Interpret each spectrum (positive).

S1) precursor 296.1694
69.0338|64 <C4H5O+>
81.0700|654 <C6H9+>
82.0733|42
85.0285|671 <C4H5O2+>
91.0389|42 <C3H7O3+>
97.0284|160 <C5H5O2+>
99.0441|29
99.0804|999 <C6H11O+>
100.0837|73
109.0285|56 <C6H5O2+>
127.0389|247 <C6H7O3+>
145.0495|370 <C6H9O4+>
163.0602|72 <C6H11O5+>
279.1433|66 <C12H23O7+>
Assignment: Ion C12H26NO7+, likely [M+NH4]+ of C12H22O7; structure open. Confidence 0.99. RT 48 s.
Candidates for C12H22O7 [M+NH4]+, with the chance of each: 6% OCC1OC(OC2CCC(O)CC2)C(O)C(O)C1O | 4% OCC1OC(OC2CCCCC2O)C(O)C(O)C1O (in silico) | 90% not listed

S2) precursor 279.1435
61.0288|71 <C2H5O2+>
69.0338|73 <C4H5O+>
81.0700|990 <C6H9+>
82.0734|68
85.0285|952 <C4H5O2+>
86.0319|48
91.0389|57 <C3H7O3+>
97.0284|223 <C5H5O2+>
99.0804|999 <C6H11O+>
100.0836|70
109.0284|98 <C6H5O2+>
127.0389|251 <C6H7O3+>
139.0388|46 <C7H7O3+>
145.0496|220 <C6H9O4+>
Assignment: Ion C12H23O7+, likely [M+H]+ of C12H22O7; structure open. Likely class: Organooxygen compounds. Confidence 0.95. RT 46 s.
Candidates for C12H22O7 [M+H]+, with the chance of each: 14% OCC1OC(OC2CCC(O)CC2)C(O)C(O)C1O | 9% OCC1OC(OC2CCCCC2O)C(O)C(O)C1O (in silico) | 77% not listed

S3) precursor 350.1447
85.0285|163 <C4H5O2+>
97.0283|59 <C5H5O2+>
111.0805|174 <C7H11O+>
121.0647|999
122.0683|94
131.0339|49 <C5H7O4+>
141.0182|118 <C6H5O4+>
153.0913|66 <C9H13O2+>
159.0291|166 <C6H7O5+>
171.1015|185 <C9H15O3+>
177.0393|278 <C6H9O6+>
261.0750|40 <C14H13O5+>
279.0859|63 <C14H15O6+>
332.1371|56
Assignment: Ion C14H24NO9+, likely [M+NH4]+ of C14H20O9; structure open. Confidence 0.96. RT 47 s.

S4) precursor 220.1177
85.0285|39
93.0698|108 <C7H9+>
111.0804|119 <C7H11O+>
121.0647|143
125.0598|50 <C7H9O2+>
139.0753|999 <C8H11O2+>
140.0787|95
149.0600|44 <C9H9O2+>
167.0703|777 <C9H11O3+>
168.0737|97
178.0861|71
185.0808|395 <C9H13O4+>
186.0842|50
203.0909|38
Assignment: Ion C9H18NO5+, likely [M+NH4]+ of C9H14O5; structure open. Confidence 0.97. RT 44 s.
Candidates for C9H14O5 [M+NH4]+, with the chance of each: 6% 4-oxononanedioic acid, O=C(O)CCCCC(=O)CCC(=O)O | 5% 5-oxononanedioic acid, O=C(O)CCCC(=O)CCCC(=O)O | 89% not listed

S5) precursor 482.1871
57.0340|95 <C3H5O+>
61.0289|46 <C2H5O2+>
69.0339|90 <C4H5O+>
73.0287|306 <C3H5O2+>
85.0285|167 <C4H5O2+>
97.0284|219 <C5H5O2+>
115.0390|203 <C5H7O3+>
127.0390|61 <C6H7O3+>
139.0389|341 <C7H7O3+>
145.0495|74 <C6H9O4+>
171.0652|999 <C8H11O4+>
172.0685|76
249.0765|56 <C13H13O5+>
267.0869|47
Assignment: Ion C19H32NO13+, likely [M+NH4]+ of C19H28O13; structure open. Likely class: Organooxygen compounds. Confidence 0.99. RT 43 s.
Candidates for C19H28O13 [M+NH4]+, with the chance of each: 15% COc1cc(OC2OC(COC3OCC(O)C(O)C3O)C(O)C(O)C2O)cc(OC)c1O (in silico) | 8% COc1cc(O)cc(OC)c1OC1OC(COC2OCC(O)C(O)C2O)C(O)C(O)C1O | 77% not listed

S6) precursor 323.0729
69.0338|219 <C4H5O+>
85.0285|187 <C4H5O2+>
97.0285|77 <C5H5O2+>
111.0439|159 <C6H7O2+>
115.0387|135 <C5H7O3+>
121.0643|56
129.0547|58 <C6H9O3+>
137.0596|74
161.0208|76 <C7H6NaO3+>
167.0709|113 <C9H11O3+>
185.0419|737 <C6H10NaO5+>
216.0472|68
259.0483|133
323.0734|999 <C13H16NaO8+ (precursor)>
Assignment: Ion C13H16NaO8+, likely [M+Na]+ of C13H16O8; structure open. Confidence 0.98. RT 44 s.
Candidates for C13H16O8 [M+Na]+, with the chance of each: 7% Benzoic acid + 1O, O-Hex, O=C(O)c1ccc(OC2OC(CO)C(O)C(O)C2O)cc1 | 4% O=C(O)c1cccc(OC2OC(CO)C(O)C(O)C2O)c1 | 89% not listed

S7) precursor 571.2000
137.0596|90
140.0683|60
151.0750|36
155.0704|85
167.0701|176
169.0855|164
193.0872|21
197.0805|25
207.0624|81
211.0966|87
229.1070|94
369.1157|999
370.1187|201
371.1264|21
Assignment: Not annotated. RT 44 s.

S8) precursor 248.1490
81.0701|235 <C6H9+>
109.0649|324 <C7H9O+>
123.0805|212 <C8H11O+>
133.0650|202 <C9H9O+>
137.0596|429
151.0754|331 <C9H11O2+>
153.0547|231 <C8H9O3+>
155.0701|856 <C8H11O3+>
167.0701|178 <C9H11O3+>
169.0494|599
169.0859|999 <C9H13O3+>
170.0899|185
195.0647|305
213.0758|886
Assignment: Composition C11H22NO5+; not identified further. Another ion of the same compound would help confirm this. Confidence 0.98. RT 47 s.

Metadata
Organism or sample type: Mus musculus
Acquired on: Q Exactive
Preparation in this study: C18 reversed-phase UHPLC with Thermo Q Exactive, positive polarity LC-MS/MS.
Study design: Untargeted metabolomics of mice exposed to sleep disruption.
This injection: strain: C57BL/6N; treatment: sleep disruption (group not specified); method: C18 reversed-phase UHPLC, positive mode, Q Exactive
Study: ONR MouseStudy
Keywords: Sleep disruption
